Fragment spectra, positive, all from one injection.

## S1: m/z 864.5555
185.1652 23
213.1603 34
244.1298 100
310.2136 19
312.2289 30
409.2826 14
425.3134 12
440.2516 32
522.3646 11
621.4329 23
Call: C42H74N9O10+; most likely C42H73N9O10 as [M+H]+. No structure assigned. Confidence 0.92. Eluted at 295 s.
Fragment ions: m/z 185.1652 C10H21N2O+ | m/z 213.1603 C11H21N2O2+ | m/z 310.2136 C16H28N3O3+ | m/z 312.2289 C16H30N3O3+

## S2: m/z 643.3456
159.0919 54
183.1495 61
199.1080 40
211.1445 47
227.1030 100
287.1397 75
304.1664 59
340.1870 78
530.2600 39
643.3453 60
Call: Ion formula C32H47N6O8+; adduct and structure open. Class: Polypeptides. Confidence 0.99. Eluted at 297 s.
Fragment ions: m/z 159.0919 C10H11N2+ | m/z 183.1495 C10H19N2O+ | m/z 199.1080 C9H15N2O3+ | m/z 211.1445 C11H19N2O2+ | m/z 227.1030 C10H15N2O4+ | m/z 287.1397 C16H19N2O3+ | m/z 304.1664 C16H22N3O3+ | m/z 340.1870 C16H26N3O5+ | m/z 530.2600 C26H36N5O7+ | m/z 643.3453 C32H47N6O8+ precursor

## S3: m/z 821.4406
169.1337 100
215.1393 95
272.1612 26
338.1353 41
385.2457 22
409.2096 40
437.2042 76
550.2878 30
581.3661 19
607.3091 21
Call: C38H61N8O12+; most likely C38H60N8O12 as [M+H]+. No structure assigned. Confidence 0.91. Eluted at 298 s.
Fragment ions: m/z 169.1337 C9H17N2O+ | m/z 215.1393 C10H19N2O3+
Possible structures for C38H60N8O12 [M+H]+ (probability): CC(C)CC(NC(=O)C(NC(=O)C1CCCN1C(=O)C(CCC(=O)O)NC(=O)C1CCC(=O)N1)C(C)C)C(=O)NCC(=O)N1CCCC1C(=O)NC(C(=O)O)C(C)C (in silico), p=20% | none of these, p=80%

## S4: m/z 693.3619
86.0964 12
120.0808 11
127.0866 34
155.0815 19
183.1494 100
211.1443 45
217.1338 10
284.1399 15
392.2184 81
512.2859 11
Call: C36H49N6O8+; most likely C36H48N6O8 as [M+H]+. No structure assigned. Class: Polypeptides. Confidence 0.95. Eluted at 298 s.
Fragment ions: m/z 86.0964 C5H12N+ | m/z 120.0808 C8H10N+ | m/z 127.0866 C6H11N2O+ | m/z 155.0815 C7H11N2O2+ | m/z 183.1494 C10H19N2O+ | m/z 211.1443 C11H19N2O2+ | m/z 217.1338 C13H17N2O+ | m/z 284.1399 C16H18N3O2+ | m/z 392.2184 C20H30N3O5+ | m/z 512.2859 C27H38N5O5+

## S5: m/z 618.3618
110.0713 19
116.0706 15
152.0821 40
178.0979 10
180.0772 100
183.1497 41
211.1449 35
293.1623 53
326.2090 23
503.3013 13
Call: C30H48N7O7+; most likely C30H47N7O7 as [M+H]+. No structure assigned. Confidence 0.97. Eluted at 298 s.
Fragment ions: m/z 110.0713 C5H8N3+ | m/z 116.0706 C5H10NO2+ | m/z 152.0821 C7H10N3O+ | m/z 178.0979 C9H12N3O+ | m/z 180.0772 C8H10N3O2+ | m/z 183.1497 C10H19N2O+ | m/z 211.1449 C11H19N2O2+

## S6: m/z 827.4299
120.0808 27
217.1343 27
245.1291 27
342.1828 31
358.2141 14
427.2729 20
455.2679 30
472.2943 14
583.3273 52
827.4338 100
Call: C40H59N8O11+; most likely C40H58N8O11 as [M+H]+. No structure assigned. Confidence 0.91. Eluted at 300 s.
Fragment ions: m/z 120.0808 C8H10N+ | m/z 217.1343 C13H17N2O+ | m/z 245.1291 C14H17N2O2+ | m/z 827.4338 C40H59N8O11+ precursor

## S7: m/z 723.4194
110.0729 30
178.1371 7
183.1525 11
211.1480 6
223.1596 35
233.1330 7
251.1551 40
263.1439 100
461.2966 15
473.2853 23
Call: C37H55N8O7+; most likely C37H54N8O7 as [M+H]+. No structure assigned. Confidence 0.90. Eluted at 301 s.
Fragment ions: m/z 211.1480 C16H19+ | m/z 233.1330 C18H17+ | m/z 251.1551 C17H19N2+ | m/z 263.1439 C19H19O+

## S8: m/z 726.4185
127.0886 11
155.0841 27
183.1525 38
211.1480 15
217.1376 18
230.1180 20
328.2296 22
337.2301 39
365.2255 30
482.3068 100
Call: C37H56N7O8+; most likely C37H55N7O8 as [M+H]+. No structure assigned. Confidence 0.91. Eluted at 301 s.
Fragment ions: m/z 211.1480 C16H19+ | m/z 230.1180 C14H16NO2+ | m/z 328.2296 C10H30N7O5+ | m/z 365.2255 C28H29+
Possible structures for C37H55N7O8 [M+H]+ (probability): CCC(C)C(NC(=O)C1CCCN1C(=O)CNC(=O)C1CCCN1C(=O)C(Cc1ccccc1)NC(=O)C1CCCN1)C(=O)NC(C(=O)O)C(C)C (in silico), p=6% | CC(C)CC(NC(=O)C1CCCN1C(=O)CNC(=O)C1CCCN1C(=O)C(Cc1ccccc1)NC(=O)C1CCCN1)C(=O)NC(C(=O)O)C(C)C (in silico), p=4% | none of these, p=90%

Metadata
Source: Escherichia coli
Mass spectrometer: Orbitrap ID-X
Medium: LB
Extract: XAD resin
Method: Orbitrap ID-X LC-MS/MS
Study: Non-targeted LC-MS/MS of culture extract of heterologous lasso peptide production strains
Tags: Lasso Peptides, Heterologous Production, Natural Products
